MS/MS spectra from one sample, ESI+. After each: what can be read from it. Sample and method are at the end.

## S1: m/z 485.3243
MZ=485.3246|INT=1000 <precursor>; MZ=95.0855|INT=777 <C7H11+>; MZ=159.1170|INT=677 <C12H15+>; MZ=173.1326|INT=662 <C13H17+>
MZ=187.1482|INT=626 <C14H19+>; MZ=121.1012|INT=607; MZ=175.1483|INT=596 <C13H19+>; MZ=119.0855|INT=580 <C9H11+>
MZ=201.1640|INT=573 <C15H21+>; MZ=147.1166|INT=570 <C11H15+>; MZ=145.1012|INT=562 <C11H13+>; MZ=109.0647|INT=528 <C7H9O+>
MZ=133.1015|INT=519 <C10H13+>; MZ=107.0857|INT=500 <C8H11+>
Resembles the [M+H-H2O]+ spectrum of enoxolone (CC1(C(=O)O)CCC2(C)CCC3(C)C(=CC(=O)C4C5(C)CCC(O)C(C)(C)C5CCC43C)C2C1, m/z 453.3363); the precursor differs by +O2. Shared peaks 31, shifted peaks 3. That gives C30H45O5+. Treat the relationship as a lead only. RT = 4.5 min

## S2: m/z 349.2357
MZ=349.2352|INT=1000 <precursor>; MZ=123.0441|INT=236 <C7H7O2+>; MZ=163.0751|INT=176 <C10H11O2+ (loss of C11H22O2)>; MZ=149.0596|INT=110 <C9H9O2+>
MZ=95.0858|INT=104 <C7H11+>; MZ=81.0701|INT=91 <C6H9+>; MZ=121.1010|INT=86; MZ=331.2265|INT=86 <C21H31O3+ (loss of H2O)>
MZ=69.0703|INT=81 <C5H9+>; MZ=263.2362|INT=72; MZ=83.0857|INT=67 <C6H11+>; MZ=97.1011|INT=65 <C7H13+>
MZ=135.1167|INT=63 <C10H15+>; MZ=67.0546|INT=55 <C5H7+>
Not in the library, but it fragments like FA 20:4 offset by +43.9898 = +CO2. 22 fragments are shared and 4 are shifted. Likely C21H32O4, observed as [M+H]+. The link is tentative. RT = 5.1 min

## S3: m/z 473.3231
MZ=177.1638|INT=1000 <C13H21+>; MZ=121.1012|INT=595; MZ=95.0855|INT=534 <C7H11+>; MZ=189.1636|INT=436 <C14H21+>
MZ=149.1325|INT=415 <C11H17+>; MZ=175.1480|INT=350 <C13H19+>; MZ=409.3099|INT=347 <C28H41O2+ (loss of CH2O2 + H2O)>; MZ=80.9480|INT=327
MZ=173.1326|INT=322 <C13H17+>; MZ=187.1481|INT=321 <C14H19+>; MZ=107.0856|INT=313 <C8H11+>; MZ=109.1012|INT=307 <C8H13+>
MZ=119.0856|INT=298 <C9H11+>; MZ=161.1326|INT=297 <C12H17+>
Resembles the [M+H]+ spectrum of Enoxolone (CC1(C(=O)O)CCC2(C)CCC3(C)C(=C2C1)CC(=O)C1C2(C)CCC(O)C(C)(C)C2CCC13C, m/z 471.3469); the precursor differs by +O -CH2. (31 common, 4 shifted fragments) Ion C29H45O5+, neutral C29H44O5. The scaffold is a hypothesis. RT = 5.0 min

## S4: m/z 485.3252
MZ=485.3227|INT=1000 <precursor>; MZ=135.1166|INT=792 <C10H15+>; MZ=149.0962|INT=775 <C10H13O+>; MZ=95.0855|INT=624 <C7H11+>
MZ=109.1012|INT=597 <C8H13+>; MZ=175.1483|INT=582 <C13H19+>; MZ=119.0857|INT=468 <C9H11+>; MZ=159.1163|INT=436 <C12H15+>
MZ=93.0699|INT=391 <C7H9+>; MZ=133.1012|INT=382 <C10H13+>; MZ=81.0700|INT=370 <C6H9+>; MZ=107.0853|INT=364 <C8H11+>
MZ=145.1012|INT=362 <C11H13+>; MZ=439.3206|INT=332 <C29H43O3+ (loss of CH2O2)>
Level 3: related to the [M+H]+ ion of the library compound, CC1(C(=O)O)CCC2(C)CCC3(C)C(=C2C1)CC(=O)C1C2(C)CCC(=O)C(C)(C)C2CCC13C, with +O (+15.9949 Da). (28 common, 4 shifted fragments) Ion C30H45O5+, neutral C30H44O5. The formula is firmer than the structure. RT = 4.9 min

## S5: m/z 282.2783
MZ=282.2783|INT=1000 <precursor>; MZ=69.0702|INT=439 <C5H9+>; MZ=95.0855|INT=417 <C7H11+ (loss of C11H25NO)>; MZ=81.0700|INT=397 <C6H9+>
MZ=83.0856|INT=384 <C6H11+ (loss of C12H25NO)>; MZ=97.1011|INT=350 <C7H13+ (loss of C11H23NO)>; MZ=57.0703|INT=234 <C4H9+>; MZ=109.1012|INT=225 <C8H13+ (loss of C10H23NO)>
MZ=67.0545|INT=207 <C5H7+>; MZ=55.0548|INT=190 <C4H7+>; MZ=71.0857|INT=180 <C5H11+>; MZ=121.1012|INT=158
MZ=252.2680|INT=156 <C17H34N+ (loss of CH2O)>; MZ=135.1165|INT=145 <C10H15+ (loss of C8H21NO)>
Ion formula C18H36NO+; adduct and structure open. RT = 5.0 min

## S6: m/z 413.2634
MZ=413.2644|INT=1000 <precursor>; MZ=95.0858|INT=130 <C7H11+>; MZ=109.1006|INT=110 <C8H13+>; MZ=81.0697|INT=105 <C6H9+>
MZ=115.0361|INT=100; MZ=121.1006|INT=82; MZ=135.0799|INT=80 <C9H11O+>; MZ=107.0849|INT=77 <C8H11+>
MZ=93.0694|INT=71 <C7H9+>; MZ=133.1004|INT=64 <C10H13+>; MZ=69.0700|INT=44 <C5H9+>; MZ=97.1009|INT=43 <C7H13+>
MZ=135.1161|INT=42 <C10H15+>; MZ=83.0854|INT=41 <C6H11+>
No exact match. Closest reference: 3Beta-Hydroxy-23,24-Bisnorchol-5-Enic Acid, CC(C(=O)O)C1CCC2C3CC=C4CC(O)CCC4(C)C3CCC12C ([M+Na]+ 369.2400), shifted by +44.0262 (+C2H4O). 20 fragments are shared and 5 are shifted. Likely C24H38O4, observed as [M+Na]+. The link is tentative. RT = 5.1 min

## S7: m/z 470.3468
MZ=95.0856|INT=1000 <C7H11+>; MZ=85.0285|INT=715 <C4H5O2+>; MZ=81.0700|INT=671 <C6H9+>; MZ=119.0855|INT=668 <C9H11+>
MZ=177.0550|INT=665 <C10H9O3+>; MZ=121.1013|INT=651; MZ=107.0856|INT=635 <C8H11+>; MZ=135.1167|INT=620 <C10H15+>
MZ=161.1324|INT=603 <C12H17+>; MZ=109.1012|INT=585 <C8H13+>; MZ=147.1165|INT=517 <C11H15+>; MZ=133.1010|INT=493 <C10H13+>
MZ=470.3426|INT=491 <precursor>; MZ=159.1169|INT=463 <C12H15+>
acylcarnitine; CAR 19:2;O2; C26H47NO6; [M+H]+. RT = 5.0 min

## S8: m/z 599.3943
MZ=95.0855|INT=1000 <C7H11+>; MZ=109.1012|INT=841 <C8H13+>; MZ=203.1796|INT=698 <C15H23+>; MZ=121.1013|INT=654
MZ=81.0700|INT=571 <C6H9+>; MZ=135.1168|INT=554 <C10H15+>; MZ=133.1010|INT=500 <C10H13+>; MZ=161.1327|INT=497 <C12H17+>
MZ=189.1636|INT=496 <C14H21+>; MZ=107.0856|INT=490 <C8H11+>; MZ=175.1480|INT=477 <C13H19+>; MZ=162.0548|INT=460
MZ=119.0855|INT=450 <C9H11+>; MZ=147.1168|INT=446 <C11H15+>
C36H55O7+; most likely C36H58O9 as [M+H-2H2O]+. No structure assigned. RT = 4.8 min.
Candidates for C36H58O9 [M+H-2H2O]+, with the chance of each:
- soyasapogenol B 3-O-beta-glucuronide, CC1(C)CC(O)C2(C)CCC3(C)C(=CCC4C5(C)CCC(OC6OC(C(=O)O)C(O)C(O)C6O)C(C)(CO)C5CCC43C)C2C1 24%
- not listed 76%

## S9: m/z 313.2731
MZ=81.0700|INT=1000 <C6H9+>; MZ=95.0855|INT=979 <C7H11+>; MZ=109.1011|INT=764 <C8H13+>; MZ=121.1012|INT=756
MZ=97.1010|INT=753 <C7H13+>; MZ=83.0857|INT=748 <C6H11+>; MZ=69.0702|INT=709 <C5H9+>; MZ=67.0546|INT=600 <C5H7+>
MZ=277.2160|INT=572; MZ=268.0957|INT=533; MZ=135.1165|INT=517 <C10H15+ (loss of C9H22O3)>; MZ=107.0855|INT=439 <C8H11+>
MZ=57.0705|INT=432 <C4H9+>; MZ=93.0699|INT=423 <C7H9+>
Level 3: related to FA 18:1, with +CH2O (+30.0106 Da). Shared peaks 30, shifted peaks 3. That gives C19H36O3 ([M+H]+). The link is tentative. RT = 5.1 min

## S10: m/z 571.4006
MZ=109.1011|INT=1000 <C8H13+>; MZ=95.0856|INT=862 <C7H11+>; MZ=133.1014|INT=723 <C10H13+>; MZ=107.0853|INT=674 <C8H11+>
MZ=161.1326|INT=649 <C12H17+>; MZ=147.1167|INT=635 <C11H15+>; MZ=201.1638|INT=634 <C15H21+>; MZ=73.0286|INT=608 <C3H5O2+>
MZ=121.1010|INT=600; MZ=149.1328|INT=570 <C11H17+>; MZ=119.0857|INT=546 <C9H11+>; MZ=159.1170|INT=522 <C12H15+>
MZ=93.0697|INT=518 <C7H9+>; MZ=189.1638|INT=512 <C14H21+>
Ion formula C35H55O6+; adduct and structure open. RT = 4.5 min

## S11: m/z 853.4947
MZ=109.0284|INT=1000 <C6H5O2+>; MZ=127.0389|INT=734 <C6H7O3+>; MZ=187.0601|INT=413 <C8H11O5+>; MZ=97.0284|INT=228 <C5H5O2+>
MZ=247.0811|INT=221 <C10H15O7+>; MZ=169.0495|INT=188 <C8H9O4+>; MZ=81.0337|INT=183 <C5H5O+>; MZ=85.0285|INT=121 <C4H5O2+>
MZ=229.0707|INT=106 <C10H13O6+>; MZ=95.0855|INT=94 <C7H11+>; MZ=69.0338|INT=86 <C4H5O+>; MZ=99.0441|INT=72 <C5H7O2+>
MZ=135.1167|INT=70 <C10H15+>; MZ=109.1012|INT=69 <C8H13+>
C45H73O15+; most likely C45H72O15 as [M+H]+. No structure assigned. RT = 4.7 min

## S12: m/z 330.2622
MZ=295.2261|INT=1000 <C18H31O3+ (loss of H2O + NH3)>; MZ=277.2159|INT=408 <C18H29O2+ (loss of 2 H2O + NH3)>; MZ=296.2292|INT=247; MZ=95.0855|INT=196 <C7H11+>
MZ=81.0700|INT=179 <C6H9+>; MZ=69.0702|INT=147 <C5H9+>; MZ=97.1011|INT=138 <C7H13+>; MZ=83.0856|INT=132 <C6H11+>
MZ=121.1012|INT=118; MZ=71.0858|INT=96 <C5H11+>; MZ=109.1013|INT=94 <C8H13+>; MZ=93.0699|INT=86 <C7H9+>
MZ=99.0804|INT=84; MZ=278.2197|INT=79
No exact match. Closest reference: Neodihydroprotolichesterinic acid, CC1C(=O)OC(CCCCCCCCCC(C)(C)C)C1C(=O)O ([M+NH4]+ 344.2795), shifted by -14.0157 (-CH2). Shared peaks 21, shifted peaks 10. So [M+NH4]+ of C18H32O4. The formula is firmer than the structure. RT = 5.0 min

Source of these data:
Organism or sample type: Mus musculus
Instrument: Q Exactive
Sample: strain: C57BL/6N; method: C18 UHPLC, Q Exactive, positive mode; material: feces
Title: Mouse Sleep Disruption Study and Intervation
